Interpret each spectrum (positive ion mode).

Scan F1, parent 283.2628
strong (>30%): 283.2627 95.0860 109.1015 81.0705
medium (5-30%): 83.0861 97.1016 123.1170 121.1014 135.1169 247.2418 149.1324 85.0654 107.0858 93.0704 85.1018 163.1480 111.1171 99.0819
Tentative: FA 18:1 (C18H34O2, [M+H]+). Eluted at 5.6 min.
Peak assignments: 81.0705 C6H9+; 83.0861 C6H11+; 85.0654 C5H9O+; 85.1018 C6H13+; 93.0704 C7H9+; 95.0860 C7H11+; 97.1016 C7H13+; 107.0858 C8H11+; 109.1015 C8H13+; 111.1171 C8H15+; 121.1014 C9H13+; 123.1170 C9H15+; 135.1169 C10H15+; 149.1324 C11H17+; 247.2418 C18H31+ (2 H2O lost); 283.2627 C18H35O2+ precursor

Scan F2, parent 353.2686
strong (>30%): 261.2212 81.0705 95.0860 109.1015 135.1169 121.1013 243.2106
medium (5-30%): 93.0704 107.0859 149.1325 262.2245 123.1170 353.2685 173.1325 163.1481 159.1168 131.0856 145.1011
The ion is C21H37O4+. Eluted at 5.2 min.
Peak assignments: 81.0705 C6H9+; 93.0704 C7H9+; 95.0860 C7H11+; 107.0859 C8H11+; 109.1015 C8H13+; 121.1013 C9H13+; 123.1170 C9H15+; 131.0856 C10H11+; 135.1169 C10H15+; 145.1011 C11H13+; 149.1325 C11H17+; 159.1168 C12H15+; 163.1481 C12H19+; 173.1325 C13H17+; 243.2106 C18H27+; 261.2212 C18H29O+ (C3H8O3 lost); 353.2685 C21H37O4+ precursor

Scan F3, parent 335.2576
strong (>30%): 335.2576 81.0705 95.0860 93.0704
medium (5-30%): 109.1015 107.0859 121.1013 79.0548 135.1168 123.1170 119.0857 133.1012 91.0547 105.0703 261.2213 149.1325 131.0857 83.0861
The ion is C21H35O3+. Eluted at 5.2 min.
Peak assignments: 79.0548 C6H7+; 81.0705 C6H9+; 83.0861 C6H11+; 91.0547 C7H7+; 93.0704 C7H9+; 95.0860 C7H11+; 105.0703 C8H9+; 107.0859 C8H11+; 109.1015 C8H13+; 119.0857 C9H11+; 121.1013 C9H13+; 123.1170 C9H15+; 131.0857 C10H11+; 133.1012 C10H13+; 135.1168 C10H15+; 149.1325 C11H17+; 261.2213 C18H29O+ (C3H6O2 lost); 335.2576 C21H35O3+ precursor

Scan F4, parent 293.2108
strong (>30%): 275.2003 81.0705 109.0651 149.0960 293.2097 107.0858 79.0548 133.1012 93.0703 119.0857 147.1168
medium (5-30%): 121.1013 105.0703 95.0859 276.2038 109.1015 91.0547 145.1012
The ion is C18H29O3+. Eluted at 5.2 min.
Peak assignments: 79.0548 C6H7+; 81.0705 C6H9+; 91.0547 C7H7+; 93.0703 C7H9+; 95.0859 C7H11+; 105.0703 C8H9+; 107.0858 C8H11+; 109.0651 C7H9O+; 109.1015 C8H13+; 119.0857 C9H11+; 121.1013 C9H13+; 133.1012 C10H13+; 145.1012 C11H13+; 147.1168 C11H15+; 149.0960 C10H13O+; 275.2003 C18H27O2+ (H2O lost); 293.2097 C18H29O3+ precursor

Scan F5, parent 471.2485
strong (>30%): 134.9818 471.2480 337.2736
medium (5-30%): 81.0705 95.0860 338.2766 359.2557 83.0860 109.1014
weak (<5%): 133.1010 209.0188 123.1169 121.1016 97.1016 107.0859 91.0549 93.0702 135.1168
Likely formula C22H41O7P ([M+Na]+, ion C22H41NaO7P+). Eluted at 5.4 min.
Candidates for C22H41O7P [M+Na]+, with the chance of each: CCCCCC=CCC=CCCCCCCCC(=O)OCC(O)COP(=O)(O)OC 43%; CCCCCC=CCC=CCCCCCCCC(=O)OC(CO)COP(=O)(O)OC (in silico) 6%; none of these 51%
Peak assignments: 81.0705 C6H9+; 83.0860 C6H11+; 95.0860 C7H11+; 109.1014 C8H13+; 134.9818 CH5NaO4P+; 337.2736 C21H37O3+; 359.2557 C21H36NaO3+; 471.2480 C22H41NaO7P+ precursor

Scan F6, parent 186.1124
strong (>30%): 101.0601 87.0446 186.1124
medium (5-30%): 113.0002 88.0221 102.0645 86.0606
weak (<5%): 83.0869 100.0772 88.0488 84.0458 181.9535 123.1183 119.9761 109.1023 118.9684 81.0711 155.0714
The ion is C9H16NO3+. Eluted at 5.1 min.
Peak assignments: 86.0606 C4H8NO+; 87.0446 C4H7O2+ (C5H9NO lost); 101.0601 C5H9O2+ (C4H7NO lost); 186.1124 C9H16NO3+ precursor

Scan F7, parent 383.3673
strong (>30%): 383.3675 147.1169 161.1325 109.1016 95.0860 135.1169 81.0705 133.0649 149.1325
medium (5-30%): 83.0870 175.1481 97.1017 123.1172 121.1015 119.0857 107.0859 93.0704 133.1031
The ion is C28H47+. Eluted at 5.3 min.
Candidates, with the chance of each: Campesterol, CC(C)C(C)CCC(C)C1CCC2C3CC=C4CC(O)CCC4(C)C3CCC12C as [M+H-H2O]+ 26%; 6alpha-hydroxycampestanol, CC(C)C(C)CCC(C)C1CCC2C3CC(O)C4CC(O)CCC4(C)C3CCC12C as [M+H-2H2O]+ 4%; none of these 70%
Peak assignments: 81.0705 C6H9+; 93.0704 C7H9+; 95.0860 C7H11+; 97.1017 C7H13+; 107.0859 C8H11+; 109.1016 C8H13+; 119.0857 C9H11+; 121.1015 C9H13+; 123.1172 C9H15+; 135.1169 C10H15+; 147.1169 C11H15+; 149.1325 C11H17+; 161.1325 C12H17+; 175.1481 C13H19+; 383.3675 C28H47+ precursor

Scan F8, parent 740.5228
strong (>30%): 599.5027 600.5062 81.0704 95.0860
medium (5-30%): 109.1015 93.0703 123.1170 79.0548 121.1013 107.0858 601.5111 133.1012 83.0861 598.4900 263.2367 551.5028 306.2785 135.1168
Fragments are those of a phosphatidylethanolamine. Mass fits PE 36:4, C41H74NO8P, as [M+H]+. Eluted at 5.7 min.
Peak assignments: 79.0548 C6H7+; 81.0704 C6H9+; 83.0861 C6H11+; 93.0703 C7H9+; 95.0860 C7H11+; 107.0858 C8H11+; 109.1015 C8H13+; 121.1013 C9H13+; 123.1170 C9H15+; 133.1012 C10H13+; 135.1168 C10H15+; 263.2367 C18H31O+; 306.2785 C20H36NO+; 551.5028 C35H67O4+; 599.5027 C39H67O4+

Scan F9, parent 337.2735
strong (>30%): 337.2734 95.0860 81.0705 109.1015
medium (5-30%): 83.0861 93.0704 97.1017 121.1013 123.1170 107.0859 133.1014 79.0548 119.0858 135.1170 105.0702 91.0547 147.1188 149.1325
The ion is C21H37O3+. Eluted at 5.5 min.
Peak assignments: 79.0548 C6H7+; 81.0705 C6H9+; 83.0861 C6H11+; 91.0547 C7H7+; 93.0704 C7H9+; 95.0860 C7H11+; 97.1017 C7H13+; 105.0702 C8H9+; 107.0859 C8H11+; 109.1015 C8H13+; 119.0858 C9H11+; 121.1013 C9H13+; 123.1170 C9H15+; 133.1014 C10H13+; 135.1170 C10H15+; 149.1325 C11H17+; 337.2734 C21H37O3+ precursor

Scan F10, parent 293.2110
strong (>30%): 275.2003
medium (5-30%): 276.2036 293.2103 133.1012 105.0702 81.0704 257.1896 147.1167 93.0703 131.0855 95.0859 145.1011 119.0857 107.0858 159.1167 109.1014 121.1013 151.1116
The ion is C18H29O3+. Eluted at 5.0 min.
Peak assignments: 81.0704 C6H9+; 93.0703 C7H9+; 95.0859 C7H11+; 105.0702 C8H9+; 107.0858 C8H11+; 109.1014 C8H13+; 119.0857 C9H11+; 121.1013 C9H13+; 131.0855 C10H11+; 133.1012 C10H13+; 145.1011 C11H13+; 147.1167 C11H15+; 151.1116 C10H15O+; 159.1167 C12H15+; 257.1896 C18H25O+ (2 H2O lost); 275.2003 C18H27O2+ (H2O lost); 293.2103 C18H29O3+ precursor

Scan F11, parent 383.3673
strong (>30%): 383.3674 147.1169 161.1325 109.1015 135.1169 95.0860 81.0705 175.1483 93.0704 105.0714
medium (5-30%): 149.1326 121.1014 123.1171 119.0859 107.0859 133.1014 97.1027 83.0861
The ion is C28H47+. Eluted at 5.4 min.
Candidates, with the chance of each: Campesterol, CC(C)C(C)CCC(C)C1CCC2C3CC=C4CC(O)CCC4(C)C3CCC12C as [M+H-H2O]+ 26%; 6alpha-hydroxycampestanol, CC(C)C(C)CCC(C)C1CCC2C3CC(O)C4CC(O)CCC4(C)C3CCC12C as [M+H-2H2O]+ 4%; none of these 70%
Peak assignments: 81.0705 C6H9+; 83.0861 C6H11+; 93.0704 C7H9+; 95.0860 C7H11+; 107.0859 C8H11+; 109.1015 C8H13+; 119.0859 C9H11+; 121.1014 C9H13+; 123.1171 C9H15+; 133.1014 C10H13+; 135.1169 C10H15+; 147.1169 C11H15+; 149.1326 C11H17+; 161.1325 C12H17+; 175.1483 C13H19+; 383.3674 C28H47+ precursor

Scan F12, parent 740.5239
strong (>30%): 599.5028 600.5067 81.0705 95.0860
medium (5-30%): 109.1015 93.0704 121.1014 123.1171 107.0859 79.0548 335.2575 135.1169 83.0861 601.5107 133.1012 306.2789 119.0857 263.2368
[M+H]+ of PE 36:4, C41H74NO8P (rule-based lipid annotation). Eluted at 5.5 min.
Peak assignments: 79.0548 C6H7+; 81.0705 C6H9+; 83.0861 C6H11+; 93.0704 C7H9+; 95.0860 C7H11+; 107.0859 C8H11+; 109.1015 C8H13+; 119.0857 C9H11+; 121.1014 C9H13+; 123.1171 C9H15+; 133.1012 C10H13+; 135.1169 C10H15+; 263.2368 C18H31O+; 306.2789 C20H36NO+; 335.2575 C21H35O3+; 599.5028 C39H67O4+

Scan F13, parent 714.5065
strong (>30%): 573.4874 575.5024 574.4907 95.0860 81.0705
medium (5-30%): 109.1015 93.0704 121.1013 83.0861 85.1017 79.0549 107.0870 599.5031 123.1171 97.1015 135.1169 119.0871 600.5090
PE 34:3, C39H72NO8P, [M+H]+; phosphatidylethanolamine by its class-specific fragments. Eluted at 5.7 min.
Peak assignments: 79.0549 C6H7+; 81.0705 C6H9+; 83.0861 C6H11+; 85.1017 C6H13+; 93.0704 C7H9+; 95.0860 C7H11+; 97.1015 C7H13+; 109.1015 C8H13+; 121.1013 C9H13+; 123.1171 C9H15+; 135.1169 C10H15+; 573.4874 C37H65O4+; 575.5024 C37H67O4+

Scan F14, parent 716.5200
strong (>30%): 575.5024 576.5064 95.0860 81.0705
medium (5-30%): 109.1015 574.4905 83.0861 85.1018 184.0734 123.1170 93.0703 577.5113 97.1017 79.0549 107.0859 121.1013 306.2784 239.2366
The ion is C39H75NO8P+. Likely class: Glycerophospholipids. Eluted at 5.5 min.
Peak assignments: 79.0549 C6H7+; 81.0705 C6H9+; 83.0861 C6H11+; 85.1018 C6H13+; 93.0703 C7H9+; 95.0860 C7H11+; 97.1017 C7H13+; 107.0859 C8H11+; 109.1015 C8H13+; 121.1013 C9H13+; 123.1170 C9H15+; 184.0734 C5H15NO4P+; 239.2366 C16H31O+; 306.2784 C20H36NO+; 575.5024 C37H67O4+

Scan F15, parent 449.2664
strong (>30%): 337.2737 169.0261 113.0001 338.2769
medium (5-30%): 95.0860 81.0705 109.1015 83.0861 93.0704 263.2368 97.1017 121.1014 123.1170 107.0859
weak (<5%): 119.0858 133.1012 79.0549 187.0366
Likely formula C22H41O7P ([M+H]+, ion C22H42O7P+). Likely class: Glycerophospholipids. Eluted at 5.4 min.
Candidates for C22H41O7P [M+H]+, with the chance of each: CCCCCC=CCC=CCCCCCCCC(=O)OCC(O)COP(=O)(O)OC 44%; CCCCCC=CCC=CCCCCCCCC(=O)OC(CO)COP(=O)(O)OC (in silico) 5%; none of these 51%
Peak assignments: 79.0549 C6H7+; 81.0705 C6H9+; 83.0861 C6H11+; 93.0704 C7H9+; 95.0860 C7H11+; 97.1017 C7H13+; 107.0859 C8H11+; 109.1015 C8H13+; 113.0001 CH6O4P+; 119.0858 C9H11+; 121.1014 C9H13+; 123.1170 C9H15+; 133.1012 C10H13+; 169.0261 C4H10O5P+; 187.0366 C4H12O6P+; 263.2368 C18H31O+; 337.2737 C21H37O3+

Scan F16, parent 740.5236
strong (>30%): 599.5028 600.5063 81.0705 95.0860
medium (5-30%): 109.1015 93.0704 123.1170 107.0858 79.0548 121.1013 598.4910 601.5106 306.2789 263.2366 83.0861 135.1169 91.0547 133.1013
PE 36:4, C41H74NO8P, [M+H]+; phosphatidylethanolamine by its class-specific fragments. Eluted at 5.6 min.
Peak assignments: 79.0548 C6H7+; 81.0705 C6H9+; 83.0861 C6H11+; 91.0547 C7H7+; 93.0704 C7H9+; 95.0860 C7H11+; 107.0858 C8H11+; 109.1015 C8H13+; 121.1013 C9H13+; 123.1170 C9H15+; 133.1013 C10H13+; 135.1169 C10H15+; 263.2366 C18H31O+; 306.2789 C20H36NO+; 599.5028 C39H67O4+

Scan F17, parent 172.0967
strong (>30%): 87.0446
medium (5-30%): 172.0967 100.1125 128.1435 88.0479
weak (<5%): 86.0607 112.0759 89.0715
The ion is C8H14NO3+. Eluted at 5.8 min.
Peak assignments: 87.0446 C4H7O2+ (C4H7NO lost); 100.1125 C6H14N+ (C2O3 lost); 172.0967 C8H14NO3+ precursor

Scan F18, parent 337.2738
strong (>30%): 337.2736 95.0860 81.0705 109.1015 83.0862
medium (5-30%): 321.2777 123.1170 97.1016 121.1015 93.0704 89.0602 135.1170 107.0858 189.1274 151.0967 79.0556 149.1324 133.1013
The ion is C21H37O3+. Eluted at 5.6 min.
Peak assignments: 81.0705 C6H9+; 83.0862 C6H11+; 93.0704 C7H9+; 95.0860 C7H11+; 97.1016 C7H13+; 107.0858 C8H11+; 109.1015 C8H13+; 121.1015 C9H13+; 123.1170 C9H15+; 133.1013 C10H13+; 135.1170 C10H15+; 149.1324 C11H17+; 337.2736 C21H37O3+ precursor

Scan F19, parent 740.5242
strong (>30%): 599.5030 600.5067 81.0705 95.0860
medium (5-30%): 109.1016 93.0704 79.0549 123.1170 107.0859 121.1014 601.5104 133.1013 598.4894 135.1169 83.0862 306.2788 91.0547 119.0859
phosphatidylethanolamine; PE 36:4; C41H74NO8P; [M+H]+. Only the total of carbons and double bonds is known. Eluted at 5.4 min.
Peak assignments: 79.0549 C6H7+; 81.0705 C6H9+; 83.0862 C6H11+; 91.0547 C7H7+; 93.0704 C7H9+; 95.0860 C7H11+; 107.0859 C8H11+; 109.1016 C8H13+; 119.0859 C9H11+; 121.1014 C9H13+; 123.1170 C9H15+; 133.1013 C10H13+; 135.1169 C10H15+; 306.2788 C20H36NO+; 599.5030 C39H67O4+

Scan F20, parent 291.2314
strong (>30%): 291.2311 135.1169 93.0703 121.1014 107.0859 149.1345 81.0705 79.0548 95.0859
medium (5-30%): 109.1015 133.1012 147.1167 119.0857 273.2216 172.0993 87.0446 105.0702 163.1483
The ion is C19H31O2+. Likely class: Fatty Acyls. Eluted at 5.5 min.
Peak assignments: 79.0548 C6H7+; 81.0705 C6H9+; 87.0446 C4H7O2+; 93.0703 C7H9+; 95.0859 C7H11+; 105.0702 C8H9+; 107.0859 C8H11+; 109.1015 C8H13+; 119.0857 C9H11+; 121.1014 C9H13+; 133.1012 C10H13+; 135.1169 C10H15+; 147.1167 C11H15+; 163.1483 C12H19+; 273.2216 C19H29O+ (H2O lost); 291.2311 C19H31O2+ precursor

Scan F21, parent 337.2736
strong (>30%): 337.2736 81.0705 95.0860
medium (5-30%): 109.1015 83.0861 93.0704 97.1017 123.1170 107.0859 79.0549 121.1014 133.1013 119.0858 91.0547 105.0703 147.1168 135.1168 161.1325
The ion is C21H37O3+. Eluted at 5.4 min.
Peak assignments: 79.0549 C6H7+; 81.0705 C6H9+; 83.0861 C6H11+; 91.0547 C7H7+; 93.0704 C7H9+; 95.0860 C7H11+; 97.1017 C7H13+; 105.0703 C8H9+; 107.0859 C8H11+; 109.1015 C8H13+; 119.0858 C9H11+; 121.1014 C9H13+; 123.1170 C9H15+; 133.1013 C10H13+; 135.1168 C10H15+; 147.1168 C11H15+; 161.1325 C12H17+; 337.2736 C21H37O3+ precursor

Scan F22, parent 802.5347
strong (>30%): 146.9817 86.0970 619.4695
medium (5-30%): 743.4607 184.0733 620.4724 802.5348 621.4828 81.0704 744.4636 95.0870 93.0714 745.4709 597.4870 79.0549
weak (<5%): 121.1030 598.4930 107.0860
Lipid PC 36:5 (C44H78NO8P, [M+Na]+); chains and positions are not fixed. Eluted at 5.7 min.
Peak assignments: 79.0549 C6H7+; 81.0704 C6H9+; 86.0970 C5H12N+; 146.9817 C2H5NaO4P+; 598.4930 C33H70NNaO4P+; 743.4607 C41H69NaO8P+ (C3H9N lost); 802.5348 C44H78NNaO8P+ precursor

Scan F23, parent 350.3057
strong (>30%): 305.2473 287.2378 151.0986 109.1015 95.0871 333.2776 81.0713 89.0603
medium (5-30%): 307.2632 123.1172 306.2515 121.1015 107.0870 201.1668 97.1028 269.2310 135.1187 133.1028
The ion is C22H40NO2+. Eluted at 5.6 min.
Peak assignments: 109.1015 C8H13+; 121.1015 C9H13+; 123.1172 C9H15+; 151.0986 C9H13NO+•; 287.2378 C20H31O+ (C2H9NO lost); 305.2473 C20H33O2+ (C2H7N lost); 307.2632 C20H35O2+ (C2H5N lost)

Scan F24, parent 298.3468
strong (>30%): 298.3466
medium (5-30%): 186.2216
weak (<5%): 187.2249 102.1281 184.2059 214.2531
The ion is C20H44N+. Eluted at 5.2 min.
Peak assignments: 102.1281 C6H16N+; 186.2216 C12H28N+; 298.3466 C20H44N+ precursor

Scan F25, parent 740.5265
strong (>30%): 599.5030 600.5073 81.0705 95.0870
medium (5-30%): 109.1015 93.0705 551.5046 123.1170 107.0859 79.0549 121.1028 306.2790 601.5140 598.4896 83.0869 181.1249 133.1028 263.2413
Level 3: PE 36:4 | C41H74NO8P | [M+H]+. Only the total of carbons and double bonds is known. Eluted at 5.1 min.
Peak assignments: 79.0549 C6H7+; 81.0705 C6H9+; 93.0705 C7H9+; 107.0859 C8H11+; 109.1015 C8H13+; 123.1170 C9H15+; 306.2790 C20H36NO+; 551.5046 C35H67O4+; 599.5030 C39H67O4+

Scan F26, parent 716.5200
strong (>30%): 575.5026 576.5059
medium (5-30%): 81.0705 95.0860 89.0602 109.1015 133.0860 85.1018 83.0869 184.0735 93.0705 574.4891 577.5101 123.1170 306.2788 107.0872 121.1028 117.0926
The ion is C39H75NO8P+. Likely class: Glycerophospholipids. Eluted at 5.3 min.
Peak assignments: 81.0705 C6H9+; 85.1018 C6H13+; 93.0705 C7H9+; 95.0860 C7H11+; 109.1015 C8H13+; 123.1170 C9H15+; 184.0735 C5H15NO4P+; 306.2788 C20H36NO+; 575.5026 C37H67O4+

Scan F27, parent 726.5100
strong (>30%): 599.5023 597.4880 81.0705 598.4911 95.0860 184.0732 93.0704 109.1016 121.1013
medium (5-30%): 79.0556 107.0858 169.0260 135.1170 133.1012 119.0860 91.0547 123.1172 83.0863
The ion is C40H73NO8P+. Likely class: Glycerophospholipids. Eluted at 5.7 min.
Peak assignments: 81.0705 C6H9+; 83.0863 C6H11+; 91.0547 C7H7+; 93.0704 C7H9+; 95.0860 C7H11+; 107.0858 C8H11+; 109.1016 C8H13+; 119.0860 C9H11+; 121.1013 C9H13+; 123.1172 C9H15+; 133.1012 C10H13+; 135.1170 C10H15+; 169.0260 C4H10O5P+; 184.0732 C5H15NO4P+; 599.5023 C39H67O4+

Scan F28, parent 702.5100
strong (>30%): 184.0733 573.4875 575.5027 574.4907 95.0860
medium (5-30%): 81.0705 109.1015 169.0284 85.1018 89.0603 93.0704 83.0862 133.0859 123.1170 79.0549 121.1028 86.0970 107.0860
Fragments are those of a phosphatidylcholine. Mass fits PC 30:2, C38H72NO8P, as [M+H]+. Eluted at 5.6 min.
Peak assignments: 79.0549 C6H7+; 81.0705 C6H9+; 83.0862 C6H11+; 85.1018 C6H13+; 86.0970 C5H12N+; 93.0704 C7H9+; 95.0860 C7H11+; 107.0860 C8H11+; 109.1015 C8H13+; 123.1170 C9H15+; 184.0733 C5H15NO4P+; 573.4875 C37H65O4+; 575.5027 C37H67O4+

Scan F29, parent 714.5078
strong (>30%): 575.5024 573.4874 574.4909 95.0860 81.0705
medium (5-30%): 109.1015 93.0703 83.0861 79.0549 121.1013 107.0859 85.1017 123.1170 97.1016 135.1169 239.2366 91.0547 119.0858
Level 3: PE 34:3 | C39H72NO8P | [M+H]+. Sum composition; the individual chains are not resolved. Eluted at 5.5 min.
Peak assignments: 79.0549 C6H7+; 81.0705 C6H9+; 83.0861 C6H11+; 85.1017 C6H13+; 91.0547 C7H7+; 93.0703 C7H9+; 95.0860 C7H11+; 97.1016 C7H13+; 107.0859 C8H11+; 109.1015 C8H13+; 119.0858 C9H11+; 121.1013 C9H13+; 123.1170 C9H15+; 135.1169 C10H15+; 239.2366 C16H31O+; 573.4874 C37H65O4+; 575.5024 C37H67O4+

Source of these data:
Organism: Zea mays
Acquired on: Q-Exactive
Study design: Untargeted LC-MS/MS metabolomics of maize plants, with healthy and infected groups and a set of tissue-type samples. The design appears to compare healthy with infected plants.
Health: healthy
Method: Q-Exactive LC-MS/MS
Project: 3D-Maize I
Keywords: Maize, Metabolomics, LC-MS/MS
